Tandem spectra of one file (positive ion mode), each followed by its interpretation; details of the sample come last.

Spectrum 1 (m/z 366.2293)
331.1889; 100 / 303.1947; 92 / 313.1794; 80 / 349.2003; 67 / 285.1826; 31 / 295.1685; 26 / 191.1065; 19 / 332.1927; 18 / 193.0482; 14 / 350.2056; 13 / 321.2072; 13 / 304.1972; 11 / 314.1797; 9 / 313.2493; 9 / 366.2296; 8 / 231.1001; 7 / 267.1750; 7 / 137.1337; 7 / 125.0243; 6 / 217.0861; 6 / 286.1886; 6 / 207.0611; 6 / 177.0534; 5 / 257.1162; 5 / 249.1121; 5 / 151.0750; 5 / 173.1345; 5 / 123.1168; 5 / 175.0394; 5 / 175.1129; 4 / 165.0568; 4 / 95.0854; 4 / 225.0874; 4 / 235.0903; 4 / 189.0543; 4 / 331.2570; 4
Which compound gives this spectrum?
Fragment formulas: 331.1889 C20H27O4+, 313.1794 C20H25O3+, 303.1947 C19H27O3+. Ion C20H32NO5+, likely [M+NH4]+ of C20H28O5; structure open. Estimated probability 0.99. Retention 2.9 min.

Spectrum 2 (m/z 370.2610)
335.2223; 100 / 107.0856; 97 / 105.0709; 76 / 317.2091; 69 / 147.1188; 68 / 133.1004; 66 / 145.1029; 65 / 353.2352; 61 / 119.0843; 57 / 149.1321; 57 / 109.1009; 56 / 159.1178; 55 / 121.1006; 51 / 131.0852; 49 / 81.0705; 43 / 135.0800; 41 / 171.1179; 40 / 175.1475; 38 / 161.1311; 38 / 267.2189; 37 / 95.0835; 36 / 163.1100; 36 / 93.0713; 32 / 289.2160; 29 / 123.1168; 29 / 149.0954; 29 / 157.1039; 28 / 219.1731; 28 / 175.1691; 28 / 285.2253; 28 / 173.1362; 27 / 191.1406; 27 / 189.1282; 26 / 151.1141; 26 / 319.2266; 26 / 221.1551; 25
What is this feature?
Main product ions: 335.2223 C20H31O4+, 107.0856 C8H11+. Ion formula C20H36NO5+; adduct and structure open. Estimated probability 0.95. Retention 2.9 min.

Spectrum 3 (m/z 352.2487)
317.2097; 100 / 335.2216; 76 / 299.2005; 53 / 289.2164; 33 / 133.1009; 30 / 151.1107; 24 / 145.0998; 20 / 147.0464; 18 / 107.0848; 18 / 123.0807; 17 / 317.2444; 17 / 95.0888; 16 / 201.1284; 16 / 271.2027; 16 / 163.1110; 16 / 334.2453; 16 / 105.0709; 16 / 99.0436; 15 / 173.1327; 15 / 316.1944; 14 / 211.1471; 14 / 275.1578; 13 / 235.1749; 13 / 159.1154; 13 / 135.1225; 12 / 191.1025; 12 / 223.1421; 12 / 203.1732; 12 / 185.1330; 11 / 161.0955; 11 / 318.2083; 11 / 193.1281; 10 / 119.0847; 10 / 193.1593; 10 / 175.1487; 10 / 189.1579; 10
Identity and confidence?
Main product ions: 335.2216 C20H31O4+, 317.2097 C20H29O3+. Ion formula C20H34NO4+; adduct and structure open. Estimated probability 0.99. Retention 3.0 min.

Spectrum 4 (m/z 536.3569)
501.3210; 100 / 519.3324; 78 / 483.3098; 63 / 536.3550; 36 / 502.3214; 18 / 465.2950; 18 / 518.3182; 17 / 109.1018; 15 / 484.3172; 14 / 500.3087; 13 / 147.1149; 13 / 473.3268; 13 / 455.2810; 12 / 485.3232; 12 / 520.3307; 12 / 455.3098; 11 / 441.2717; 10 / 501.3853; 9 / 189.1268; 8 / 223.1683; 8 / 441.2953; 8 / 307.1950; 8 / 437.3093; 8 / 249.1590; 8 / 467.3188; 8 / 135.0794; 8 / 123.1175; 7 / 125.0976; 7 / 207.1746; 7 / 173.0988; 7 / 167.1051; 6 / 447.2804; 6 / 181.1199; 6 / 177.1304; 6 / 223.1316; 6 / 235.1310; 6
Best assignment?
Assigned ions: 519.3324 C30H47O7+, 501.3210 C30H45O6+, 483.3098 C30H43O5+, 473.3268 C29H45O5+, 455.2810 C28H39O5+, 109.1018 C8H13+. Ion C30H50NO7+, likely [M+NH4]+ of C30H46O7; structure open. Estimated probability 0.91. Retention 3.2 min.

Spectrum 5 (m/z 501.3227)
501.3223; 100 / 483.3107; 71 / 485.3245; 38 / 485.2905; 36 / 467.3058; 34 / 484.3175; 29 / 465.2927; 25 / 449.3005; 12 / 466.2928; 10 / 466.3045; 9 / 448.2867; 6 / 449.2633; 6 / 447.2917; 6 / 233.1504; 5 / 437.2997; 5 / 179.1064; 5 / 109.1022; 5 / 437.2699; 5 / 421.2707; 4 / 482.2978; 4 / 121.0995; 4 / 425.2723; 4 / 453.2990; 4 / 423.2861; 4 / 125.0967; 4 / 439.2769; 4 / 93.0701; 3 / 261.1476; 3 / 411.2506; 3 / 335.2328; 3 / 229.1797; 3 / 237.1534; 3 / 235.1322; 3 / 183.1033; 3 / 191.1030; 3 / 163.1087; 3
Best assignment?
Assigned ions: 485.2905 C29H41O6+, 483.3107 C30H43O5+, 447.2917 C30H39O3+. Ion formula C30H45O6+; adduct and structure open. Estimated probability 0.94. Retention 3.2 min.

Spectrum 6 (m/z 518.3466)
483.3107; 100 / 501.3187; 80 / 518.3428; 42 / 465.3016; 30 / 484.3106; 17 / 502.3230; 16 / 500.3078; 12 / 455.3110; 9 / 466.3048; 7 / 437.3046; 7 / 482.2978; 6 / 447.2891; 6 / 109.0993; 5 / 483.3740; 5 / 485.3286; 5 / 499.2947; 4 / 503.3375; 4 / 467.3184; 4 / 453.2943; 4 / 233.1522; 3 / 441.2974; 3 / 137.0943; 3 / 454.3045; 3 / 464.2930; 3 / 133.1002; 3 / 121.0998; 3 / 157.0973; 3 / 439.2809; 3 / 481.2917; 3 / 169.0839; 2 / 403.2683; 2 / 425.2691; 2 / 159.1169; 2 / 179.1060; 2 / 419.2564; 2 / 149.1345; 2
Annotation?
Assigned ions: 501.3187 C30H45O6+, 483.3107 C30H43O5+, 465.3016 C30H41O4+, 437.3046 C29H41O3+. Ion C30H48NO6+, likely [M+NH4]+ of C30H44O6; structure open. Estimated probability 0.94. Retention 3.2 min.

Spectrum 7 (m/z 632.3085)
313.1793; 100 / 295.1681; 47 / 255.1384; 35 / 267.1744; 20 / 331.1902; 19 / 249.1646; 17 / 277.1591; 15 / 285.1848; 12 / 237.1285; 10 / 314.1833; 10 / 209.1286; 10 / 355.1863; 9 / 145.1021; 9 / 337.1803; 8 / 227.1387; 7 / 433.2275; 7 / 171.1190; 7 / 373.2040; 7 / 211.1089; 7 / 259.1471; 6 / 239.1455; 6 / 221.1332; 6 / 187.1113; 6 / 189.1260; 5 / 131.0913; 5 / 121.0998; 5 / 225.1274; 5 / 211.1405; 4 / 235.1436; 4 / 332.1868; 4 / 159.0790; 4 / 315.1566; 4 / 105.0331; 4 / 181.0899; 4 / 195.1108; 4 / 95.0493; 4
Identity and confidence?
Main product ions: 313.1793 C20H25O3+, 295.1681 C20H23O2+, 255.1384 C17H19O2+. Ion C33H46NO11+, likely [M+NH4]+ of C33H42O11; structure open. Class: Prenol lipids. Estimated probability 0.95. Retention 3.4 min.

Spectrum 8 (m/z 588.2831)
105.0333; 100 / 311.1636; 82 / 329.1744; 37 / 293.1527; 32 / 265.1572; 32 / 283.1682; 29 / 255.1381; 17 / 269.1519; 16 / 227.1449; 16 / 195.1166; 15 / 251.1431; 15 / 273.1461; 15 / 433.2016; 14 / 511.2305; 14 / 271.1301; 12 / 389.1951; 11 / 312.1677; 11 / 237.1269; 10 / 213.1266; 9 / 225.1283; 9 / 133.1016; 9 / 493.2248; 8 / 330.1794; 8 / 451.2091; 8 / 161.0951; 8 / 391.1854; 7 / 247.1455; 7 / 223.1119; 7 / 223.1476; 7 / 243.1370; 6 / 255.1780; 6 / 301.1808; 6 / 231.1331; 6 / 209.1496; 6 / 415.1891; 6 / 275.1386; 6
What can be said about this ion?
Fragments: 311.1636 C20H23O3+, 105.0333 C7H5O+. Ion C31H42NO10+, likely [M+NH4]+ of C31H38O10; structure open. Class: Prenol lipids. Estimated probability 0.83. Retention 3.4 min.

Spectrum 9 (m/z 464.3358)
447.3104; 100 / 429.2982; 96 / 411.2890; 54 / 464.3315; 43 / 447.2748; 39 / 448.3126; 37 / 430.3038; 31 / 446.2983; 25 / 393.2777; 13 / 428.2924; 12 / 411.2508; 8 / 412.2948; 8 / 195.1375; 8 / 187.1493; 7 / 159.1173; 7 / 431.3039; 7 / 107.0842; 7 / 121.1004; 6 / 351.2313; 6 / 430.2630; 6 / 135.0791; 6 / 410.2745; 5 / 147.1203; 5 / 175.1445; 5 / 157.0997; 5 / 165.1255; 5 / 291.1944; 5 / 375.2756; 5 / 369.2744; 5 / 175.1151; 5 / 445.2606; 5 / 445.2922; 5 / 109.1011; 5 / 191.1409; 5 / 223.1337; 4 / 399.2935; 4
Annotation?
Main product ions: 447.3104 C27H43O5+, 429.2982 C27H41O4+, 411.2890 C27H39O3+, 393.2777 C27H37O2+. Ion C27H46NO5+, likely [M+NH4]+ of C27H42O5; structure open. Estimated probability 0.90. Retention 3.4 min.
Chance of each structure for C27H42O5 [M+NH4]+: CC(CCC(=O)O)C1CCC2(C)C3C(=O)CC4C(C)(C)C(O)CCC4(C)C3C(=O)CC12C 0.11; not listed 0.89

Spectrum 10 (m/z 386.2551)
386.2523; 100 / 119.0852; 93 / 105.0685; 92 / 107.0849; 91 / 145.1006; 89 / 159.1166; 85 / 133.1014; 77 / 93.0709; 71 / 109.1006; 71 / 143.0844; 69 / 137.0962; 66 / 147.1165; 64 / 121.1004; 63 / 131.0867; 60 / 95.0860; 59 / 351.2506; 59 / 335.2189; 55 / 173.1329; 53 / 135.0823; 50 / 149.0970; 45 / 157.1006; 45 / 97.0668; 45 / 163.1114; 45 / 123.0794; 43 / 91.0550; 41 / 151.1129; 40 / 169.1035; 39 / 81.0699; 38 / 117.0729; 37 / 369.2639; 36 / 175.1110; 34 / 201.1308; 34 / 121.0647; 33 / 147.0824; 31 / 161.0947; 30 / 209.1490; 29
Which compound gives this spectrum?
Fragments: 145.1006 C11H13+, 119.0852 C9H11+, 107.0849 C8H11+. Ion C20H36NO6+, likely [M+NH4]+ of C20H32O6; structure open. Estimated probability 0.92. Retention 3.4 min.

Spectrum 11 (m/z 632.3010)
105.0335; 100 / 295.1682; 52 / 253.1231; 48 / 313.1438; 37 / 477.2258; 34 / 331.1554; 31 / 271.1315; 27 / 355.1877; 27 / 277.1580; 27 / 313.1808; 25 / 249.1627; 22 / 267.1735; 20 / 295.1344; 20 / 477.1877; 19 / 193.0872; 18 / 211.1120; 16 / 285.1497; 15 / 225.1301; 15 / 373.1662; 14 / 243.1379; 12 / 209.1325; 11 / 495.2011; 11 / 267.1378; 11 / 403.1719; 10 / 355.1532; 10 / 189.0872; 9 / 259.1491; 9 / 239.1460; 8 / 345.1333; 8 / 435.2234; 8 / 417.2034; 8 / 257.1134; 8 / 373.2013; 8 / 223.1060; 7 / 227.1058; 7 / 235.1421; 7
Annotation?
Not annotated. Retention 3.8 min.

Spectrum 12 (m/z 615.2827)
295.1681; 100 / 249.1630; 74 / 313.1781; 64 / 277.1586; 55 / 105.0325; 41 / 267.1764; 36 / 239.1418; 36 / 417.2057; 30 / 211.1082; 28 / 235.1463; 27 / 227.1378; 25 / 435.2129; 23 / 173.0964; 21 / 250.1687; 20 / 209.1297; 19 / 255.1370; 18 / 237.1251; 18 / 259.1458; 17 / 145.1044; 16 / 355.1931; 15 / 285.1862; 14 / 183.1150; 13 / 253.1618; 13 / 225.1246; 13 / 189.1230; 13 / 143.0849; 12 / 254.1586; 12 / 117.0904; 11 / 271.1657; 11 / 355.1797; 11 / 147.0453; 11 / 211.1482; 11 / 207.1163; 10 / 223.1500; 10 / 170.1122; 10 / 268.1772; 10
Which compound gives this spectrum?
Ion formula C33H43O11+; adduct and structure open. Another ion of the same compound would help confirm this. Estimated probability 0.98. Retention 3.9 min.

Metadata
Source given for the study: eudicotyledons
Instrument: Maxis II q-TOF
Preparation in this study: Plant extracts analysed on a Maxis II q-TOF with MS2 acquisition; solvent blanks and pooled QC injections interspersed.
Study: Various plant parts
